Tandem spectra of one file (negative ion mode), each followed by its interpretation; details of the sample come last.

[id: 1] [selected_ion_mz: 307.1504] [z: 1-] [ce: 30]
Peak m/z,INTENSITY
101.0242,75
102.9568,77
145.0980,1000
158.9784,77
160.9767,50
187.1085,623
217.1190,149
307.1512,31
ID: Ion formula C12H23N2O7-; adduct and structure open. Likely class: Carboxylic acids and derivatives. Eluted at 33 s.
Peaks:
  101.0242 = C4H5O3-
  145.0980 = C6H13N2O2-
  187.1085 = C8H15N2O3-
  217.1190 = C9H17N2O4-
  307.1512 = C12H23N2O7- precursor

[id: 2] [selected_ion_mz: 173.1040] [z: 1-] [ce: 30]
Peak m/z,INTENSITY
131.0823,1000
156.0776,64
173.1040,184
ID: Ion formula C6H13N4O2-; adduct and structure open. Likely class: Carboxylic acids and derivatives. Eluted at 35 s.
Peaks:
  131.0823 = C5H11N2O2-
  156.0776 = C6H10N3O2-
  173.1040 = C6H13N4O2- precursor

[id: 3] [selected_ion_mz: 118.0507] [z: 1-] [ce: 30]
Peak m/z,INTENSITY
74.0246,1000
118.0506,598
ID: Best structure, with high confidence: threonine, CC(O)C(N)C(=O)O (C4H9NO3, [M-H]-). Likely class: Carboxylic acids and derivatives. Eluted at 37 s.
Peaks:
  74.0246 = C2H4NO2- glycinate
  118.0506 = C4H8NO3- precursor
Possible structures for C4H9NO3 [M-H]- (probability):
  threonine, CC(O)C(N)C(=O)O 0.91
  not listed 0.09

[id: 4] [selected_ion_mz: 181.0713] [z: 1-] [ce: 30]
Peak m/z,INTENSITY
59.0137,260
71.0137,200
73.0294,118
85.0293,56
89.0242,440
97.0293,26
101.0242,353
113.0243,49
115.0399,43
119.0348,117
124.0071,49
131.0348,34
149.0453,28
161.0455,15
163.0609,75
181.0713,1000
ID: [M-H]- of C6H14O6. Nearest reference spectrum Mannitol, OCC(O)C(O)C(O)C(O)CO; the fit is partial, so an isomer is as likely. Regioisomers cannot be ruled out by MS2. (Organooxygen compounds). Eluted at 37 s.
Peaks:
  59.0137 = C2H3O2-
  71.0137 = C3H3O2-
  73.0294 = C3H5O2-
  85.0293 = C4H5O2-
  89.0242 = C3H5O3-
  97.0293 = C5H5O2-
  101.0242 = C4H5O3-
  113.0243 = C5H5O3-
  115.0399 = C5H7O3-
  119.0348 = C4H7O4-
  131.0348 = C5H7O4-
  149.0453 = C5H9O5-
  163.0609 = C6H11O5-
  181.0713 = C6H13O6- precursor

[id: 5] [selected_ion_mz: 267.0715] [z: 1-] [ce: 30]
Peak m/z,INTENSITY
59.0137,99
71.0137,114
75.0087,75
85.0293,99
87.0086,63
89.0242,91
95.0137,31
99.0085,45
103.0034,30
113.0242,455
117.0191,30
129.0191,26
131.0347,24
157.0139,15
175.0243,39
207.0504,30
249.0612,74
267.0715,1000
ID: Ion formula C9H15O9-; adduct and structure open. Eluted at 39 s.
Peaks:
  59.0137 = C2H3O2-
  71.0137 = C3H3O2-
  75.0087 = C2H3O3-
  85.0293 = C4H5O2-
  87.0086 = C3H3O3-
  89.0242 = C3H5O3-
  95.0137 = C5H3O2-
  99.0085 = C4H3O3-
  103.0034 = C3H3O4-
  113.0242 = C5H5O3-
  117.0191 = C4H5O4-
  129.0191 = C5H5O4-
  131.0347 = C5H7O4-
  175.0243 = C6H7O6-
  207.0504 = C7H11O7-
  249.0612 = C9H13O8-
  267.0715 = C9H15O9- precursor

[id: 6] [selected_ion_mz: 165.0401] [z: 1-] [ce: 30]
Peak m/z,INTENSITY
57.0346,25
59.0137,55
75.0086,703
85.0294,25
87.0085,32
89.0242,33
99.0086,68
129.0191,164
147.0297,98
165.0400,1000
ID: Ion formula C5H9O6-; adduct and structure open. Likely class: Organooxygen compounds. Eluted at 39 s.
Peaks:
  59.0137 = C2H3O2-
  75.0086 = C2H3O3-
  87.0085 = C3H3O3-
  89.0242 = C3H5O3-
  99.0086 = C4H3O3-
  129.0191 = C5H5O4-
  147.0297 = C5H7O5-
  165.0400 = C5H9O6- precursor

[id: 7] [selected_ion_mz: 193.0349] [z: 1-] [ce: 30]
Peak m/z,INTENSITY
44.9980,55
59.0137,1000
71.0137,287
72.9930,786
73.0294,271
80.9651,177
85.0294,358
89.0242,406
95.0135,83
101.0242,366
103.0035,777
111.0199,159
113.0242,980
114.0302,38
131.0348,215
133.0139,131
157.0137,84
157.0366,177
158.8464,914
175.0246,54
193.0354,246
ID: Ion formula C6H9O7-; adduct and structure open. Eluted at 39 s.
Peaks:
  44.9980 = CHO2-
  59.0137 = C2H3O2-
  71.0137 = C3H3O2-
  72.9930 = C2HO3-
  73.0294 = C3H5O2-
  85.0294 = C4H5O2-
  89.0242 = C3H5O3-
  95.0135 = C5H3O2-
  101.0242 = C4H5O3-
  103.0035 = C3H3O4-
  113.0242 = C5H5O3-
  131.0348 = C5H7O4-
  133.0139 = C4H5O5-
  157.0137 = C6H5O5-
  175.0246 = C6H7O6-
  193.0354 = C6H9O7- precursor

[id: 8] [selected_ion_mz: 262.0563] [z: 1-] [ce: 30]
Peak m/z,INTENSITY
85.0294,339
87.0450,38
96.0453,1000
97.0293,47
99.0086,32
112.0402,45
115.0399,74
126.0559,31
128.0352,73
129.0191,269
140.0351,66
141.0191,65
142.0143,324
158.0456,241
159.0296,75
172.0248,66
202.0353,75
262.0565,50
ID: Ion formula C9H12NO8-; adduct and structure open. Eluted at 39 s.
Peaks:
  85.0294 = C4H5O2-
  96.0453 = C5H6NO-
  97.0293 = C5H5O2-
  112.0402 = C5H6NO2-
  115.0399 = C5H7O3-
  128.0352 = C5H6NO3-
  129.0191 = C5H5O4-
  140.0351 = C6H6NO3-
  141.0191 = C6H5O4-
  142.0143 = C5H4NO4-
  158.0456 = C6H8NO4-
  159.0296 = C6H7O5-
  172.0248 = C6H6NO5-
  202.0353 = C7H8NO6-
  262.0565 = C9H12NO8- precursor

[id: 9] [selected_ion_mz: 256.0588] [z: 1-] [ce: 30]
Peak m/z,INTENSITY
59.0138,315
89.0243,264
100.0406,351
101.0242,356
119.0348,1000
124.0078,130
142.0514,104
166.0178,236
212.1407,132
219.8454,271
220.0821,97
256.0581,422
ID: [M+Cl]- of C8H15NO6. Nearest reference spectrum N-acetylglucosamine, CC(=O)NC1C(O)OC(CO)C(O)C1O; the fit is partial, so an isomer is as likely. The spectrum does not separate it from N-Acetyl-D-Mannosamine (CC(=O)NC(C=O)C(O)C(O)C(O)CO). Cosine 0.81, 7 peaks. Eluted at 39 s.
Peaks:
  59.0138 = C2H3O2-
  89.0243 = C3H5O3-
  100.0406 = C4H6NO2-
  101.0242 = C4H5O3-
  119.0348 = C4H7O4-
  142.0514 = C6H8NO3-
  220.0821 = C8H14NO6-
  256.0581 = C8H15ClNO6- precursor

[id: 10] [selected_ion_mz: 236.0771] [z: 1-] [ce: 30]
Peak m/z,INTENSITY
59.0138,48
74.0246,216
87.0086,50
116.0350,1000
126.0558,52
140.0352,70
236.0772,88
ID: Ion formula C8H14NO7-; adduct and structure open. Likely class: Carboxylic acids and derivatives. Eluted at 39 s.
Peaks:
  59.0138 = C2H3O2-
  74.0246 = C2H4NO2-
  87.0086 = C3H3O3-
  116.0350 = C4H6NO3-
  126.0558 = C6H8NO2-
  140.0352 = C6H6NO3-
  236.0772 = C8H14NO7- precursor

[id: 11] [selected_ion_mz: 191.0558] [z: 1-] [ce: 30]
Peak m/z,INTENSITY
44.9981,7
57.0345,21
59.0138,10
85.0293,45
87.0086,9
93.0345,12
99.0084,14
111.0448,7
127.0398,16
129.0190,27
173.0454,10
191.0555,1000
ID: Ion formula C7H11O6-; adduct and structure open. Eluted at 40 s.
Peaks:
  44.9981 = CHO2-
  57.0345 = C3H5O-
  59.0138 = C2H3O2-
  85.0293 = C4H5O2-
  87.0086 = C3H3O3-
  93.0345 = C6H5O-
  99.0084 = C4H3O3-
  111.0448 = C6H7O2-
  127.0398 = C6H7O3-
  129.0190 = C5H5O4-
  173.0454 = C7H9O5-
  191.0555 = C7H11O6- precursor

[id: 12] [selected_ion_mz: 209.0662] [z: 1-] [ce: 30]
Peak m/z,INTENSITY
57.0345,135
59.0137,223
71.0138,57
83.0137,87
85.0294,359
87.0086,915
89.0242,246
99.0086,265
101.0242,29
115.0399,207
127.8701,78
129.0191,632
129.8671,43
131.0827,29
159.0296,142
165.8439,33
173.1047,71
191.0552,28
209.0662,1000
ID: Ion C7H13O7-, likely [M-H]- of C7H14O7; structure open. Eluted at 40 s.
Peaks:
  57.0345 = C3H5O-
  59.0137 = C2H3O2-
  71.0138 = C3H3O2-
  83.0137 = C4H3O2-
  85.0294 = C4H5O2-
  87.0086 = C3H3O3-
  89.0242 = C3H5O3-
  99.0086 = C4H3O3-
  115.0399 = C5H7O3-
  129.0191 = C5H5O4-
  159.0296 = C6H7O5-
  209.0662 = C7H13O7- precursor
Possible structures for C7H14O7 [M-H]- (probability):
  2,4,5,6-tetrahydroxy-3-methoxyhexanoic acid, COC(C(O)C(=O)O)C(O)C(O)CO (in silico) 0.12
  COC(CO)C(O)C(O)C(O)C(=O)O (in silico) 0.03
  not listed 0.85

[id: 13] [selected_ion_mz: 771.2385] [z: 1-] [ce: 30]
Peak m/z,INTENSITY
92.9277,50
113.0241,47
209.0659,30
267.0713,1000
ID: No confident match or formula. Eluted at 41 s.

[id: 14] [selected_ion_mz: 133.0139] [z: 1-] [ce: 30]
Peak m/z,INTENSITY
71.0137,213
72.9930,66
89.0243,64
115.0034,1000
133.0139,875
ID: Ion formula C4H5O5-; adduct and structure open. Likely class: Hydroxy acids and derivatives. May be an in-source fragment. Eluted at 42 s.
Peaks:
  71.0137 = C3H3O2-
  72.9930 = C2HO3-
  89.0243 = C3H5O3-
  115.0034 = C4H3O4-
  133.0139 = C4H5O5- precursor

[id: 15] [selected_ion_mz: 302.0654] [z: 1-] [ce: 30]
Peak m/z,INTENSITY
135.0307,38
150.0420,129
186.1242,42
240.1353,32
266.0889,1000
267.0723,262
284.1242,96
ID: Ion formula C10H13ClN5O4-; adduct and structure open. Eluted at 43 s.
Peaks:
  150.0420 = C5H4N5O-
  266.0889 = C10H12N5O4-

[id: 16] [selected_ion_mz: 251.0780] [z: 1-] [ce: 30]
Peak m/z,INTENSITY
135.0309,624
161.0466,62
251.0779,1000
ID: Ion formula C10H11N4O4-; adduct and structure open. Eluted at 43 s.
Peaks:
  135.0309 = C5H3N4O-
  161.0466 = C7H5N4O-
  251.0779 = C10H11N4O4- precursor

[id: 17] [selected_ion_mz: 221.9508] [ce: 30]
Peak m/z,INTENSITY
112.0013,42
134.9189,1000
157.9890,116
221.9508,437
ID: Not annotated. Eluted at 44 s.

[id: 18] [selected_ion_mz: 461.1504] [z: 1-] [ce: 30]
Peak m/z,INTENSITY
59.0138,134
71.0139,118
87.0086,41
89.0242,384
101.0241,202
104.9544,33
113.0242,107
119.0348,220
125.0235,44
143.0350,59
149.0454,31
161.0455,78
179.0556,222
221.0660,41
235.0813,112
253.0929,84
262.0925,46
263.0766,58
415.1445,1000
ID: Ion formula C16H29O15-; adduct and structure open. Eluted at 47 s.
Peaks:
  59.0138 = C2H3O2-
  71.0139 = C3H3O2-
  87.0086 = C3H3O3-
  89.0242 = C3H5O3-
  101.0241 = C4H5O3-
  113.0242 = C5H5O3-
  119.0348 = C4H7O4-
  125.0235 = C6H5O3-
  143.0350 = C6H7O4-
  161.0455 = C6H9O5-
  179.0556 = C6H11O6-
  221.0660 = C8H13O7-
  235.0813 = C9H15O7-
  253.0929 = C9H17O8-
  263.0766 = C10H15O8-
  415.1445 = C15H27O13-

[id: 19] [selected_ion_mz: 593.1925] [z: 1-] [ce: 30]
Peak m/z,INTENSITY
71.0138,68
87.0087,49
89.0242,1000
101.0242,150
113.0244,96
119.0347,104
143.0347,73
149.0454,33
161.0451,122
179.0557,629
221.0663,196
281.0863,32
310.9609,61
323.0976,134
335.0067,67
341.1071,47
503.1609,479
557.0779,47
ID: Ion formula C21H37O19-; adduct and structure open. Eluted at 47 s.
Peaks:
  71.0138 = C3H3O2-
  87.0087 = C3H3O3-
  89.0242 = C3H5O3-
  101.0242 = C4H5O3-
  113.0244 = C5H5O3-
  119.0347 = C4H7O4-
  143.0347 = C6H7O4-
  161.0451 = C6H9O5-
  179.0557 = C6H11O6-
  221.0663 = C8H13O7-
  323.0976 = C12H19O10-
  503.1609 = C18H31O16-

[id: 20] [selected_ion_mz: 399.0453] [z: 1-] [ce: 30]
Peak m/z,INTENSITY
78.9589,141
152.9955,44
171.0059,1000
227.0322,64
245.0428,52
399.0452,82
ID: Ion formula C9H21O13P2-; adduct and structure open. Eluted at 51 s.
Peaks:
  78.9589 = O3P-
  152.9955 = C3H6O5P-
  171.0059 = C3H8O6P-
  227.0322 = C6H12O7P-
  245.0428 = C6H14O8P-
  399.0452 = C9H21O13P2- precursor

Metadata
Species: Mus musculus
Instrument: Thermo Orbitrap Exploris 120
Preparation in this study: Ileal contents extracted with 80% methanol-water by vortex and ultrasonication at low temperature; ACQUITY UPLC HSS T3 column; Thermo Orbitrap Exploris 120, DDA, positive and negative HESI modes; QC injected periodically.
Treatment: sodium fluoride (gavage)
Time: 8 weeks
Strain: C57BL/6J
Extract: 80% methanol-water
Material: ileal contents
Dose: 12 mg/kg
Study: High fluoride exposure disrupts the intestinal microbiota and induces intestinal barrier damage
